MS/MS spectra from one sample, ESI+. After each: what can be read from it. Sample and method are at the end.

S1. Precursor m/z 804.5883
67.0550 3
70.9651 4
70.9691 2
81.0706 4
83.0861 2
91.0548 3
93.0706 4
95.0861 5 C7H11+
105.0703 2
107.0859 2
109.1017 3
117.0703 2
119.0860 3
121.1013 4 C9H13+
131.0858 3
133.1012 3
135.1172 3
145.1012 2
147.1170 2
149.1326 2
161.1326 2
184.0735 19
203.1802 2
243.2103 3
305.2839 3
361.2744 7 C23H37O3+
387.2904 5 C25H39O3+
389.3046 6 C25H41O3+
390.2769 33 C20H41NO4P+
415.3208 100 C27H43O3+
418.3083 2
441.3362 2
444.3261 2
464.3104 2
619.5630 2
663.5700 7
Assignment: Ion formula C47H83NO7P+; adduct and structure open. Class: Glycerophospholipids. Elutes at 1141 s.

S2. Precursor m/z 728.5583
57.0709 1
71.0863 1
81.0705 2
83.0862 1
85.1018 1
95.0861 2
97.1017 1
109.1015 2
121.1015 1
135.1170 1
265.2525 2
305.2838 3
339.2896 100 C21H39O3+
390.2767 26 C20H41NO4P+
464.3135 1
587.5400 13 C39H71O3+
Assignment: C41H79NO7P+; most likely C41H78NO7P as [M+H]+. No structure assigned. Class: Glycerophospholipids. Elutes at 1128 s.

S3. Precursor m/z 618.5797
60.0453 3
81.0706 2
83.0864 1
93.0707 1
95.0863 3
97.1016 1
109.1014 2
121.1017 3
135.1173 3
211.2065 3
247.2427 4 C18H31+
252.2687 17 C17H34N+
264.2687 100 C18H34N+
282.2794 21 C18H36NO+
336.3253 3
354.3375 1
366.3381 1
396.3468 3
588.5717 18 C39H74NO2+ (CH2O lost)
600.5713 37 C40H74NO2+ (H2O lost)
618.5827 31 C40H76NO3+ (precursor)
Assignment: Cer 18:1;O2/22:2, C40H75NO3, [M+H]+; ceramide by its class-specific fragments. Double-bond positions are not determined. Elutes at 1140 s.

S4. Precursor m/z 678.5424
57.0344 4
71.0864 8 C5H11+
85.1023 6
322.8176 5
537.5242 100 C35H69O3+
Assignment: Ion formula C37H77NO7P+; adduct and structure open. Class: Glycerophospholipids. Elutes at 1133 s.

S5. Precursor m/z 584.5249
133.0861 1
237.2208 2
239.2376 2
285.2423 25 C17H33O3+
311.2583 100 C19H35O3+
313.2738 97 C19H37O3+
339.2897 22 C21H39O3+
371.2273 2
549.4880 93 C35H65O4+ (H2O + NH3 lost)
Assignment: Lipid: DG 16:0_16:1 (C35H66O5, [M+NH4]+). Elutes at 1140 s.

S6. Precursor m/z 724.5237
81.0702 1
83.0860 1
95.0861 2
120.9664 12
121.1012 1
145.9979 8 C2H6NNaO3P+
164.0084 94 C2H8NNaO4P+
182.0183 1
184.0734 12
185.0772 6
186.0776 9
187.0815 1
239.0549 1
240.0597 1
264.2684 15 C18H34N+
278.2840 5 C19H36N+
279.2688 4 C19H35O+
305.2838 1
361.2739 13 C23H37O3+
364.2608 3
386.2425 2
412.2602 2
415.2208 4 C19H37NaO6P+
441.2363 1
544.5472 5 C37H70NO+
546.5659 1
561.5248 14 C37H69O3+
562.5528 3
583.5086 8
626.5184 1
681.4831 79 C37H71NaO7P+ (C2H5N lost)
724.5223 100 C39H76NNaO7P+ (precursor)
Assignment: Ion formula C39H76NNaO7P+; adduct and structure open. Class: Glycerophospholipids. Elutes at 1128 s.

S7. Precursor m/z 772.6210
184.0736 100
185.0770 6
186.0779 3
311.2581 4
313.2737 18 C19H37O3+
339.2895 16 C21H39O3+
341.3052 4
577.5192 16 C37H69O4+
Assignment: Lipid: PC O-36:2 (C44H86NO7P, [M+H]+). Elutes at 1126 s.

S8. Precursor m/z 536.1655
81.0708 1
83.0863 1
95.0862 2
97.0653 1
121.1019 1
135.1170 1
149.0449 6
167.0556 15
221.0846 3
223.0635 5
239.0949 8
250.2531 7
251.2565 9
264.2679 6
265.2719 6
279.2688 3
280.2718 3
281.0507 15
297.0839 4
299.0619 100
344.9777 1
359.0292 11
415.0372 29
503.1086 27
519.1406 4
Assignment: No annotation. Elutes at 1131 s.

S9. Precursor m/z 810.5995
86.0971 9 C5H12N+
146.9819 14 C2H5NaO4P+
184.0735 100
605.5506 3
627.5319 16 C39H72NaO4+
751.5258 21 C41H77NaO8P+ (C3H9N lost)
810.5993 34 C44H86NNaO8P+ (precursor)
Assignment: Ion formula C44H86NNaO8P+; adduct and structure open. Class: Glycerophospholipids. Elutes at 1135 s.

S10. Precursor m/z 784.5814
71.0736 1
86.0971 30 C5H12N+
97.1021 1
146.9819 66 C2H5NaO4P+
184.0734 37
185.0777 3
262.2525 6
355.3226 3
356.3248 4
357.3279 1
363.2908 3
441.2359 1
499.8115 1
500.3121 1
574.5569 1
579.5349 14
586.5554 7
601.5167 53 C37H70NaO4+
604.5682 4
641.5650 1
642.5613 4
643.5579 26
723.5644 1
725.5095 74 C39H75NaO8P+ (C3H9N lost)
784.5834 100 C42H84NNaO8P+ (precursor)
Assignment: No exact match. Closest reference: PC 34:1 ([M+Na]+ 782.5670), shifted by +2.0157 (+H2). Likely C42H84NO8P, observed as [M+Na]+. Most simply two more hydrogens (a reduced form), position undetermined. The scaffold is a hypothesis. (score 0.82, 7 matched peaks). Elutes at 1131 s.

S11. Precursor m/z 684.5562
67.0550 2
69.0708 1
81.0705 4
83.0863 2
93.0705 2
95.0861 5 C7H11+
97.1017 2
109.1015 4
121.1016 4 C9H13+
123.1171 2
131.0854 2
133.1013 2
135.1170 3
149.1326 2
161.1326 1
163.1481 2
201.1636 1
211.1486 2
213.1637 2
221.0847 2
223.1485 1
227.1802 3
239.0954 4
265.2536 3
266.2836 4
269.2266 2
292.2998 3
293.2266 6 C22H29+
311.2368 8 C22H31O+
339.2895 100 C21H39O3+
355.0703 8
359.0280 7
385.2737 15 C25H37O3+
429.0889 15
649.5162 3
666.6390 3
Assignment: Level 3: DG 18:1_22:6 | C43H70O5 | [M+NH4]+. Elutes at 1129 s.

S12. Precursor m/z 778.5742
57.0339 9 C3H5O+
57.0703 16 C4H9+
67.0545 1
71.0863 22 C5H11+
81.0705 2
83.0862 1
85.1018 19 C6H13+
93.0706 1
95.0861 2
97.1017 1
99.1173 5 C7H15+
109.1014 2
113.1328 3
119.0852 1
121.1017 2
127.1483 1
135.1164 1
141.1640 1
155.1788 1
169.1950 1
183.2105 1
253.2889 2
305.2841 1
309.3149 3
354.2795 3
385.2745 2
386.2777 3
387.2815 3
389.3051 52 C25H41O3+
390.2768 13 C20H41NO4P+
425.3030 1
637.5558 100 C43H73O3+
Assignment: Lipid PE O-40:6 (C45H80NO7P, [M+H]+); chains and positions are not fixed. Elutes at 1131 s.

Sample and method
Source: Mus musculus
Instrument: Q Exactive
Material: whole brain
Genotype: wild type
Extract: chloroform lipid extract, 3x diluted
Data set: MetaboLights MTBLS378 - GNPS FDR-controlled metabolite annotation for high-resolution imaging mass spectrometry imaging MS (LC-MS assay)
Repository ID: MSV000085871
